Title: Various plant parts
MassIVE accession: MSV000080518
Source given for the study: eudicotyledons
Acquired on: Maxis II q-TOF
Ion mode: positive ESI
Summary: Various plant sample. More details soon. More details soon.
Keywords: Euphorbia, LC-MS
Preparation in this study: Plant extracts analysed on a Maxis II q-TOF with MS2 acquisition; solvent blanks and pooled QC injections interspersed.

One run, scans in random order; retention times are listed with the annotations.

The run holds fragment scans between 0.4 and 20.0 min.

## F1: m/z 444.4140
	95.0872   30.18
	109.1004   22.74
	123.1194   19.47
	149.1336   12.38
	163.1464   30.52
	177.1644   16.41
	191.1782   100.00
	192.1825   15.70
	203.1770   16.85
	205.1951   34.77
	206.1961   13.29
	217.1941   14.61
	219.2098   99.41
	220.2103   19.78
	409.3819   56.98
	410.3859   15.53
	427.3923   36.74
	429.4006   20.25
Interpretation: The ion is C30H54NO+. Confidence 1.00. Retention time: 1074 s.
Assigned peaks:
- 427.3923: C30H51O+ (loss of NH3)
- 409.3819: C30H49+ (loss of H2O + NH3)
- 219.2098: C16H27+
- 217.1941: C16H25+
- 205.1951: C15H25+
- 203.1770: C15H23+
- 177.1644: C13H21+
- 109.1004: C8H13+
- 95.0872: C7H11+

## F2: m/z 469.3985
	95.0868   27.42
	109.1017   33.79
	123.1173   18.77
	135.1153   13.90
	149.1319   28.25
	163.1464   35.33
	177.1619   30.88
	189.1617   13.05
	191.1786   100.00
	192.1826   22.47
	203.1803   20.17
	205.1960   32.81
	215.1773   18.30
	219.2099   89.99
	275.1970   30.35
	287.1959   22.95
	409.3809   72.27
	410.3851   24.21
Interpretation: The ion is C32H53O2+. Likely class: Prenol lipids. Confidence 1.00. Retention time: 1109 s.
Assigned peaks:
- 409.3809: C30H49+ (loss of C2H4O2)
- 275.1970: C18H27O2+
- 219.2099: C16H27+
- 215.1773: C16H23+
- 205.1960: C15H25+
- 203.1803: C15H23+
- 189.1617: C14H21+
- 177.1619: C13H21+
- 109.1017: C8H13+
- 95.0868: C7H11+

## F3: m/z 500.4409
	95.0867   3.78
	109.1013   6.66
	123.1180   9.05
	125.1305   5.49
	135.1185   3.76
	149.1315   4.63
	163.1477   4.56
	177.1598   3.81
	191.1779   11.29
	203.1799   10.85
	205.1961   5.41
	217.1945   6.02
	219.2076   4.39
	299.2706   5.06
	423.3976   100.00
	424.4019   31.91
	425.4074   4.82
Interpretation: Ion C33H58NO2+, likely [M+NH4]+ of C33H54O2; structure open. Confidence 0.94. Retention time: 1140 s.
Assigned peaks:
- 423.3976: C31H51+ (loss of C2H7NO2)
- 299.2706: C22H35+
- 217.1945: C16H25+
- 205.1961: C15H25+
- 203.1799: C15H23+
- 125.1305: C9H17+
- 109.1013: C8H13+

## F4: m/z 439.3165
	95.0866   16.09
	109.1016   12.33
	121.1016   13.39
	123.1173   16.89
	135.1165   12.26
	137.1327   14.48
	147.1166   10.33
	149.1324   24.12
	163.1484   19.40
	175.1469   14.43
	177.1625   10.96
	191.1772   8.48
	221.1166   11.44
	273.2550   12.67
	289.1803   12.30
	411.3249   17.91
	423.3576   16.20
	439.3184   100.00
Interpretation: The ion is C29H43O3+. Confidence 1.00. Retention time: 869 s.
Assigned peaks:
- 439.3184: C29H43O3+ precursor
- 411.3249: C28H43O2+ (loss of CO)
- 289.1803: C18H25O3+
- 273.2550: C20H33+
- 221.1166: C13H17O3+
- 177.1625: C13H21+
- 147.1166: C11H15+
- 137.1327: C10H17+
- 109.1016: C8H13+
- 95.0866: C7H11+
Chance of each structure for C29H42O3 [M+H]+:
- CC(C)=CCCC(C)=CCCC(C)=CCCC1(C)CCc2c(C=O)c(O)c(C)c(C)c2O1 16%
- CC(C)=CCCC(C)=CCCC(C)=CCCC1(C)CCc2c(C)c(OC=O)cc(C)c2O1 3%
- CC(C)=CCCC(C)=CCCC(C)=CCCC1(C)CCc2c(C)c(O)c(C=O)c(C)c2O1 3%
- not listed 78%

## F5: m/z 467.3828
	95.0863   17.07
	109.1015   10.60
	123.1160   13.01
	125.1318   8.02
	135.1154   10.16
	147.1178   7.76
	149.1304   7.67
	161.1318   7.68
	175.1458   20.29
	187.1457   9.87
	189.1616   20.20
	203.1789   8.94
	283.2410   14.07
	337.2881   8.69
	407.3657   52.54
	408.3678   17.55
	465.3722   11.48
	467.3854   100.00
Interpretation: The ion is C32H51O2+. Confidence 0.98. Retention time: 1037 s.
Assigned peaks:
- 467.3854: C32H51O2+ precursor
- 407.3657: C30H47+ (loss of C2H4O2)
- 337.2881: C25H37+
- 283.2410: C21H31+
- 203.1789: C15H23+
- 189.1616: C14H21+
- 187.1457: C14H19+
- 147.1178: C11H15+
- 125.1318: C9H17+
- 109.1015: C8H13+
- 95.0863: C7H11+

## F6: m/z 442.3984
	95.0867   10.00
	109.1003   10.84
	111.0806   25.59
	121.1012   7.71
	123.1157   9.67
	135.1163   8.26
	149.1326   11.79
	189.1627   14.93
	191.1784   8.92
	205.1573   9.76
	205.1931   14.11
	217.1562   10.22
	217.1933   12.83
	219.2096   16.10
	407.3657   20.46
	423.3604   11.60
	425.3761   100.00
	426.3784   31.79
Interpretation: Ion C30H52NO+, likely [M+NH4]+ of C30H48O; structure open. Confidence 0.90. Retention time: 1011 s.
Assigned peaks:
- 425.3761: C30H49O+ (loss of NH3)
- 407.3657: C30H47+ (loss of H2O + NH3)
- 219.2096: C16H27+
- 217.1933: C16H25+
- 217.1562: C15H21O+
- 205.1931: C15H25+
- 205.1573: C14H21O+
- 189.1627: C14H21+
- 111.0806: C7H11O+
- 109.1003: C8H13+
- 95.0867: C7H11+

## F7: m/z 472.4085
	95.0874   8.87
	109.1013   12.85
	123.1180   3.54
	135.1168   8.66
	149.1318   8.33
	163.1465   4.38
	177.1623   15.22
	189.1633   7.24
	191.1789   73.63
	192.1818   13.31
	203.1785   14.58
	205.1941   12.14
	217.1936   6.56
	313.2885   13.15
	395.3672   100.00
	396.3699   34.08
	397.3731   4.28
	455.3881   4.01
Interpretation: Ion C31H54NO2+, likely [M+NH4]+ of C31H50O2; structure open. Confidence 0.98. Retention time: 1079 s.
Assigned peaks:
- 455.3881: C31H51O2+ (loss of NH3)
- 395.3672: C29H47+ (loss of C2H7NO2)
- 313.2885: C23H37+
- 217.1936: C16H25+
- 205.1941: C15H25+
- 203.1785: C15H23+
- 189.1633: C14H21+
- 177.1623: C13H21+
- 109.1013: C8H13+

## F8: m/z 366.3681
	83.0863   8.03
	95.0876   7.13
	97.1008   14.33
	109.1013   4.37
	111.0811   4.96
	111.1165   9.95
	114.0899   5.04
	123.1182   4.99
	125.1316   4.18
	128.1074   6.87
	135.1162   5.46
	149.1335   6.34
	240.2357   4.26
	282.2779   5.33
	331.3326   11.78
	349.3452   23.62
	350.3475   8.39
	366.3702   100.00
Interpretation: Ion C24H48NO+, likely [M+H]+ of C24H47NO; structure open. Likely class: Fatty Acyls. Confidence 0.93. Retention time: 848 s.
Assigned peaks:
- 366.3702: C24H48NO+ precursor
- 349.3452: C24H45O+ (loss of NH3)
- 331.3326: C24H43+ (loss of H2O + NH3)
- 282.2779: C18H36NO+ (loss of C6H12)
- 128.1074: C7H14NO+
- 125.1316: C9H17+
- 114.0899: C6H12NO+
- 111.1165: C8H15+
- 111.0811: C7H11O+
- 109.1013: C8H13+
- 97.1008: C7H13+
- 83.0863: C6H11+

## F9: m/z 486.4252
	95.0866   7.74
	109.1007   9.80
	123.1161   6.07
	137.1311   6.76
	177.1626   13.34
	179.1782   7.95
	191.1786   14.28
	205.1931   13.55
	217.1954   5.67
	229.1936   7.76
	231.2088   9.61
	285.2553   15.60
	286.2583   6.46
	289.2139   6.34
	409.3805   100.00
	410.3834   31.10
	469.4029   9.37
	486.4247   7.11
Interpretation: Ion C32H56NO2+, likely [M+NH4]+ of C32H52O2; structure open. Likely class: Prenol lipids. Confidence 0.92. Retention time: 1052 s.
Assigned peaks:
- 486.4247: C32H56NO2+ precursor
- 469.4029: C32H53O2+ (loss of NH3)
- 409.3805: C30H49+ (loss of C2H7NO2)
- 289.2139: C19H29O2+
- 285.2553: C21H33+
- 231.2088: C17H27+
- 229.1936: C17H25+
- 217.1954: C16H25+
- 205.1931: C15H25+
- 179.1782: C13H23+
- 177.1626: C13H21+
- 137.1311: C10H17+
- 109.1007: C8H13+
- 95.0866: C7H11+
Chance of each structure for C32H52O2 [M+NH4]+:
- lupeol acetate, C=C(C)C1CCC2(C)CCC3(C)C(CCC4C5(C)CCC(OC(C)=O)C(C)(C)C5CCC43C)C12 19%
- taraxasterol acetate, C=C1CCC2(C)CCC3(C)C(CCC4C5(C)CCC(OC(C)=O)C(C)(C)C5CCC43C)C2C1C 12%
- Germanicol acetate, CC(=O)OC1CCC2(C)C(CCC3(C)C2CCC2C4=CC(C)(C)CCC4(C)CCC23C)C1(C)C 9%
- not listed 60%

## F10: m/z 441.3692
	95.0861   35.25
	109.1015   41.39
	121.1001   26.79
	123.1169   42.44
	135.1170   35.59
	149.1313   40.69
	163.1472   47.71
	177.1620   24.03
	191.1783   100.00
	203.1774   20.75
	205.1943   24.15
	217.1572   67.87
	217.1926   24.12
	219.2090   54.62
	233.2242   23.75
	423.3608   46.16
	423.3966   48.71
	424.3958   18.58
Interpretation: The ion is C30H49O2+. Confidence 1.00. Retention time: 1044 s.
Assigned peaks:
- 423.3608: C30H47O+ (loss of H2O)
- 233.2242: C17H29+
- 219.2090: C16H27+
- 217.1926: C16H25+
- 217.1572: C15H21O+
- 205.1943: C15H25+
- 203.1774: C15H23+
- 177.1620: C13H21+
- 109.1015: C8H13+
- 95.0861: C7H11+

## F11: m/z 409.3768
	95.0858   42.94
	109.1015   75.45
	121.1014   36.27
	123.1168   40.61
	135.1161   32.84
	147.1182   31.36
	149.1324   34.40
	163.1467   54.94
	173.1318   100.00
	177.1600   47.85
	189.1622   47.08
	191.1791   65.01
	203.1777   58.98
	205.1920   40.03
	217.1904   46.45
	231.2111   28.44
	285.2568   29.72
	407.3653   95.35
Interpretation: The ion is C30H49+. Confidence 1.00. Retention time: 1154 s.
Assigned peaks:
- 285.2568: C21H33+
- 231.2111: C17H27+
- 203.1777: C15H23+
- 189.1622: C14H21+
- 173.1318: C13H17+
- 147.1182: C11H15+
- 109.1015: C8H13+
- 95.0858: C7H11+
Chance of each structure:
- beta-amyrin, CC1(C)CCC2(C)CCC3(C)C(=CCC4C5(C)CCC(O)C(C)(C)C5CCC43C)C2C1 as [M+H-H2O]+ 7%
- Dammarenediol II, CC(C)=CCCC(C)(O)C1CCC2(C)C1CCC1C3(C)CCC(O)C(C)(C)C3CCC12C as [M+H-2H2O]+ 6%
- not listed 87%

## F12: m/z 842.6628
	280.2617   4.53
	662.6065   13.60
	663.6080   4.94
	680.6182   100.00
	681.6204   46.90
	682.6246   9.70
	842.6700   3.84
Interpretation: The ion is C48H92NO10+. Likely class: Sphingolipids. Confidence 0.99. Retention time: 1013 s.
Assigned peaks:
- 842.6700: C48H92NO10+ precursor
- 680.6182: C42H82NO5+
- 662.6065: C42H80NO4+
- 280.2617: C18H34NO+

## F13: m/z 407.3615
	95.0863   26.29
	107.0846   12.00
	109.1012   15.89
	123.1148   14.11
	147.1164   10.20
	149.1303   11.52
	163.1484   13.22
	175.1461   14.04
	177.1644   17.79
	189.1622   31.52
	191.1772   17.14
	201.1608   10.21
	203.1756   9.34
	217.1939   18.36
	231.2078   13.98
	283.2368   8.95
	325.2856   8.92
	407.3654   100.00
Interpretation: The ion is C30H47+. Confidence 0.96. Retention time: 1163 s.
Assigned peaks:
- 407.3654: C30H47+ precursor
- 325.2856: C24H37+ (loss of C6H10)
- 231.2078: C17H27+
- 217.1939: C16H25+
- 189.1622: C14H21+
- 177.1644: C13H21+
- 147.1164: C11H15+
- 109.1012: C8H13+
- 107.0846: C8H11+
- 95.0863: C7H11+
Chance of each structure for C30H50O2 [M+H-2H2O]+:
- Betulin, C=C(C)C1CCC2(CO)CCC3(C)C(CCC4C5(C)CCC(O)C(C)(C)C5CCC43C)C12 13%
- not listed 87%

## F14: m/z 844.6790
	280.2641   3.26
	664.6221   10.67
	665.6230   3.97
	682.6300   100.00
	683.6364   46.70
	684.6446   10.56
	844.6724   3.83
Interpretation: Ion C48H94NO10+, likely [M+H]+ of C48H93NO10; structure open. Likely class: Sphingolipids. Confidence 0.94. Retention time: 1089 s.
Assigned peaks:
- 684.6446: C42H86NO5+
- 682.6300: C42H84NO5+
- 664.6221: C42H82NO4+
